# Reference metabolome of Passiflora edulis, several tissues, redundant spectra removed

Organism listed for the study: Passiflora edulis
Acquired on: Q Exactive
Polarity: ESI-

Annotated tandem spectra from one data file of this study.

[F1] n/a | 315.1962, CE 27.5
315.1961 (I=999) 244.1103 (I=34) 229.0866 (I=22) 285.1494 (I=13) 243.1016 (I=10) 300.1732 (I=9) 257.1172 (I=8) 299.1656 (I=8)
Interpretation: The ion is C20H27O3-. Likely class: Prenol lipids. (p = 1.00).
Annotated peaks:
  229.0866 C14H13O3- loss of C6H14
  244.1103 C15H16O3-•
  285.1494 C18H21O3- loss of C2H6
  299.1656 C19H23O3- loss of CH4
  300.1732 C19H24O3-•
  315.1961 C20H27O3- (precursor)

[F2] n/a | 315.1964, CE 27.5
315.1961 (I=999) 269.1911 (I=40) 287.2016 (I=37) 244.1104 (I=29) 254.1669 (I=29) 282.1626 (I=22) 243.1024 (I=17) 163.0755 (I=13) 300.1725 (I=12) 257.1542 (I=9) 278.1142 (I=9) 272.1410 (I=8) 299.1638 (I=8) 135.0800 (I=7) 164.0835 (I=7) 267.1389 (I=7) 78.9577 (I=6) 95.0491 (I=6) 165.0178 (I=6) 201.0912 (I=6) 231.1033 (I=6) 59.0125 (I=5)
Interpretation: The ion is C20H27O3-. (p = 1.00).
Annotated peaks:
  231.1033 C14H15O3- loss of C6H12
  243.1024 C15H15O3- loss of C5H12
  244.1104 C15H16O3-•
  267.1389 C18H19O2- loss of C2H8O
  269.1911 C19H25O- loss of CH2O2
  282.1626 C19H22O2-•
  287.2016 C19H27O2- loss of CO
  315.1961 C20H27O3- (precursor)

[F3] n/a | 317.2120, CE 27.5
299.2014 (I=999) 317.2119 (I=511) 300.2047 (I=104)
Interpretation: Ion C20H29O3-, likely [M-H]- of C20H30O3; structure open. Likely class: Prenol lipids. (p = 0.99).
Annotated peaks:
  299.2014 C20H27O2- loss of H2O
  317.2119 C20H29O3- (precursor)
Chance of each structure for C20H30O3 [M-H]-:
  0.13 7,11-dihydroxy ferruginol, CC(C)c1cc2c(c(O)c1O)C1(C)CCCC(C)(C)C1CC2O
  0.03 CC(C)c1cc2c(cc1O)C1(C)CCCC(C)(C)C1C(O)C2O (in silico)
  0.84 none of these

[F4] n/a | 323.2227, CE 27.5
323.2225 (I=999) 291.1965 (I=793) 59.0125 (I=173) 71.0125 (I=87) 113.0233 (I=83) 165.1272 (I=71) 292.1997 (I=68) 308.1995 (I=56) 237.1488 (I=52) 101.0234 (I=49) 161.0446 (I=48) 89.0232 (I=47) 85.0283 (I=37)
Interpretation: The ion is C19H31O4-. (p = 1.00).
Annotated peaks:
  291.1965 C18H27O3- loss of CH4O
  323.2225 C19H31O4- (precursor)

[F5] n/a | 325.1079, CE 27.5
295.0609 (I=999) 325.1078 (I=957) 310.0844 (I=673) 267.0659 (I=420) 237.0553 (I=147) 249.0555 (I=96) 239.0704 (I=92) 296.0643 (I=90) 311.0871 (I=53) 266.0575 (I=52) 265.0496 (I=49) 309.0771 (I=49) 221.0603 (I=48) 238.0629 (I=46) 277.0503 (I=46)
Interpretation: Ion C19H17O5-, likely [M-H]- of C19H18O5; structure open. (p = 1.00).
Annotated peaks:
  221.0603 C15H9O2-
  237.0553 C15H9O3- loss of C4H8O2
  249.0555 C16H9O3- loss of C3H8O2
  267.0659 C16H11O4- loss of C3H6O
  277.0503 C17H9O4- loss of C2H8O
  295.0609 C17H11O5- loss of C2H6
  309.0771 C18H13O5- loss of CH4
  310.0844 C18H14O5-•
  325.1078 C19H17O5- (precursor)

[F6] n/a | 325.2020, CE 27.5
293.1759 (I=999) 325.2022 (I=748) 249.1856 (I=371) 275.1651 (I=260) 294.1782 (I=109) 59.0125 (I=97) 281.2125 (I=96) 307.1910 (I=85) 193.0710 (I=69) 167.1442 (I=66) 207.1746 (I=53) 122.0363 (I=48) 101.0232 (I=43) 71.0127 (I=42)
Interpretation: Ion C18H29O5-, likely [M-H]- of C18H30O5; structure open. (p = 0.98).
Annotated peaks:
  167.1442 C11H19O-
  249.1856 C16H25O2- loss of C2H4O3
  275.1651 C17H23O3- loss of CH6O2
  281.2125 C17H29O3- loss of CO2
  293.1759 C17H25O4- loss of CH4O
  325.2022 C18H29O5- (precursor)
Chance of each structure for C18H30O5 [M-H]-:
  0.19 11-(2-methoxy-3,4-dimethyl-5-oxofuran-2-yl)undecanoic acid, COC1(CCCCCCCCCCC(=O)O)OC(=O)C(C)=C1C
  0.05 COC(=O)CCCCCCCCCCC1(O)OC(=O)C(C)=C1C
  0.03 CCC=C(C)C=CCCCC1(OC)CC(C)C(CC(=O)O)OO1
  0.73 none of these

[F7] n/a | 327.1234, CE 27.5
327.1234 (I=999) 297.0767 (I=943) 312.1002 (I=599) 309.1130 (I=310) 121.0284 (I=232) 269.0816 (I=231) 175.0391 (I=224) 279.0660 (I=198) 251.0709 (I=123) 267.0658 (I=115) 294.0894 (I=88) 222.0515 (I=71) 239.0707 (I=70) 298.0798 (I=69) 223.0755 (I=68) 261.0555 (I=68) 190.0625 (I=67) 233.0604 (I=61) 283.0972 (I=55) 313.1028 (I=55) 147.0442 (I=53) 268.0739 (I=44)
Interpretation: Ion C19H19O5-, likely [M-H]- of C19H20O5; structure open. (p = 1.00).
Annotated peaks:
  233.0604 C16H9O2- loss of C3H10O3
  261.0555 C17H9O3- loss of C2H10O2
  269.0816 C16H13O4- loss of C3H6O
  279.0660 C17H11O4- loss of C2H8O
  283.0972 C17H15O4- loss of C2H4O
  297.0767 C17H13O5- loss of C2H6
  309.1130 C19H17O4- loss of H2O
  312.1002 C18H16O5-•
  327.1234 C19H19O5- (precursor)

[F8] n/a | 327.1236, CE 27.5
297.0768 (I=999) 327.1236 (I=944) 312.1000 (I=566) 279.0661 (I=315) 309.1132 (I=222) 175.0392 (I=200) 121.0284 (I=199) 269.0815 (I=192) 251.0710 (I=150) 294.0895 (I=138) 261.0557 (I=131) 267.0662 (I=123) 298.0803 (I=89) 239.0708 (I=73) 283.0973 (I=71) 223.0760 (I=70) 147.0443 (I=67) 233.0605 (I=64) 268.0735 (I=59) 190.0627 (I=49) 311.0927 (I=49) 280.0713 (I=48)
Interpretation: Ion C19H19O5-, likely [M-H]- of C19H20O5; structure open. (p = 1.00).
Annotated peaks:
  223.0760 C15H11O2-
  233.0605 C16H9O2- loss of C3H10O3
  251.0710 C16H11O3- loss of C3H8O2
  261.0557 C17H9O3- loss of C2H10O2
  267.0662 C16H11O4- loss of C3H8O
  269.0815 C16H13O4- loss of C3H6O
  279.0661 C17H11O4- loss of C2H8O
  283.0973 C17H15O4- loss of C2H4O
  294.0895 C18H14O4-•
  297.0768 C17H13O5- loss of C2H6
  309.1132 C19H17O4- loss of H2O
  311.0927 C18H15O5- loss of CH4
  312.1000 C18H16O5-•
  327.1236 C19H19O5- (precursor)

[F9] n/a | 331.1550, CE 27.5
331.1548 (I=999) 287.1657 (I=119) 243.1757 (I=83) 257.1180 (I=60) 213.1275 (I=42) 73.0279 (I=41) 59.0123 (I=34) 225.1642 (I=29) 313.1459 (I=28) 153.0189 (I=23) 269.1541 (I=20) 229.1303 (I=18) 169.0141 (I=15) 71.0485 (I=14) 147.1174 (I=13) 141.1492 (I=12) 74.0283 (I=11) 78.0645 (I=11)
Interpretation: The ion is C19H23O5-. Likely class: Prenol lipids. (p = 0.99).
Annotated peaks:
  147.1174 C11H15-
  153.0189 C7H5O4-
  169.0141 C7H5O5-
  243.1757 C17H23O- loss of C2O4
  257.1180 C16H17O3- loss of C3H6O2
  287.1657 C18H23O3- loss of CO2
  313.1459 C19H21O4- loss of H2O
  331.1548 C19H23O5- (precursor)

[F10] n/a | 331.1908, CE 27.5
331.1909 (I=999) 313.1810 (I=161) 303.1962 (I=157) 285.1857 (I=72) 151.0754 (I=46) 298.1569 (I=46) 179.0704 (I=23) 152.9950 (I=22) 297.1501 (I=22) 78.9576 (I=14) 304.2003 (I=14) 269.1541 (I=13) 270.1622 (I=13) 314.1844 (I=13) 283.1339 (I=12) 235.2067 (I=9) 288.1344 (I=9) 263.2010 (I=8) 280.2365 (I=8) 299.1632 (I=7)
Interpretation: The ion is C20H27O4-. (p = 0.91).
Annotated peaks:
  283.1339 C18H19O3- loss of C2H8O
  285.1857 C19H25O2- loss of CH2O2
  297.1501 C19H21O3- loss of CH6O
  303.1962 C19H27O3- loss of CO
  313.1810 C20H25O3- loss of H2O
  331.1909 C20H27O4- (precursor)

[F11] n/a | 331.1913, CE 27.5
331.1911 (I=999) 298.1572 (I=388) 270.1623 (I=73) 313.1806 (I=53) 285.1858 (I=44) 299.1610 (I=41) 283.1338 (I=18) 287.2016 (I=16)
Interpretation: The ion is C20H27O4-. Likely class: Prenol lipids. (p = 1.00).
Annotated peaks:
  270.1623 C18H22O2-•
  283.1338 C18H19O3- loss of C2H8O
  285.1858 C19H25O2- loss of CH2O2
  287.2016 C19H27O2- loss of CO2
  298.1572 C19H22O3-•
  313.1806 C20H25O3- loss of H2O
  331.1911 C20H27O4- (precursor)

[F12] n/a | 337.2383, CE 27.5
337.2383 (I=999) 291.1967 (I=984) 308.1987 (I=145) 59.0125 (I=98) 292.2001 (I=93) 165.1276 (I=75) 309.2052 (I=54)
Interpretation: The ion is C20H33O4-. (p = 1.00).
Annotated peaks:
  291.1967 C18H27O3- loss of C2H6O
  337.2383 C20H33O4- (precursor)
